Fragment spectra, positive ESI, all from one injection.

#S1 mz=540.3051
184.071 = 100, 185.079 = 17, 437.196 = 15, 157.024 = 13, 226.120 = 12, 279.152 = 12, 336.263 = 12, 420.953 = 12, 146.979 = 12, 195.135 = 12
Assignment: Ion formula C26H48NNaO7P+; adduct and structure open. Another ion of the same compound would help confirm this. It comes off at 5.2 min.

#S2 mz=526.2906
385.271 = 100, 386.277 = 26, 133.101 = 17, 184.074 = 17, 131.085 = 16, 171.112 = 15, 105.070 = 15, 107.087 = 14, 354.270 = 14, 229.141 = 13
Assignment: Main product ions: 133.101 C10H13+, 131.085 C10H11+, 105.070 C8H9+. Ion formula C27H45NO7P+; adduct and structure open. Class: Glycerophospholipids. It comes off at 5.6 min.

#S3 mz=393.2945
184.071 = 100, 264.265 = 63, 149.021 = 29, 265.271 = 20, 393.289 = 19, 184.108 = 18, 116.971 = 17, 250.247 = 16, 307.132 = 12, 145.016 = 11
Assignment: Not annotated. It comes off at 11.1 min.

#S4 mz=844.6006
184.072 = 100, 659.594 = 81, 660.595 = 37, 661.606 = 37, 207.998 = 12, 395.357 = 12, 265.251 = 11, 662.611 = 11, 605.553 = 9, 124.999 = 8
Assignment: Assigned ions: 659.594 C43H79O4+, 265.251 C18H33O+, 124.999 C2H6O4P+. Ion C46H87NO10P+, likely [M+H]+ of C46H86NO10P; structure open. Class: Glycerophospholipids. It comes off at 11.8 min.

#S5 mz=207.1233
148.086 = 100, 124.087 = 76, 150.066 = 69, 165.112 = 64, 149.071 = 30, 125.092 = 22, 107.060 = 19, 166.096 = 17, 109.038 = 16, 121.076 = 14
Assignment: Fragments: 148.086 C8H10N3+, 124.087 C6H10N3+. Best ion formula, uncertain: C10H15N4O+. It comes off at 16.2 min.

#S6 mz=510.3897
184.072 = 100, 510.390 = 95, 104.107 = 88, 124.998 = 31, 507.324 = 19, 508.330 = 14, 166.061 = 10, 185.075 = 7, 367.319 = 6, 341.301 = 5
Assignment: Fragment formulas: 124.998 C2H6O4P+, 104.107 C5H14NO+. Level 3: C26H56NO6P | [M+H]+ | LPC O-18:0 or isomer. The spectrum gives chain length, not branching or attachment site. It comes off at 7.0 min.

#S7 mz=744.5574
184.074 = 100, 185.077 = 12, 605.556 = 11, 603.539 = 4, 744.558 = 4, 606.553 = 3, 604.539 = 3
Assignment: Ion C41H79NO8P+, likely [M+H]+ of C41H78NO8P; structure open. Class: Glycerophospholipids. It comes off at 11.8 min.

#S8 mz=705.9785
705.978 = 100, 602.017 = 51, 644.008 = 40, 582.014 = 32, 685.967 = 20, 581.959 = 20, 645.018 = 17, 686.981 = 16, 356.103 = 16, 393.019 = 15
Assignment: Ion C19H22FKNO20S2+; neutral C19H22FNO20S2, RDBE 9; structure open. It comes off at 1.8 min.

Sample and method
Organism: Homo sapiens
Mass spectrometer: maXis
Study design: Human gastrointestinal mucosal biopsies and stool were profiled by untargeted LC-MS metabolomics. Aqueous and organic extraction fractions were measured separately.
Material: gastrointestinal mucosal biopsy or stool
Method: organic extract, maXis
Study: Human dataset
Accession: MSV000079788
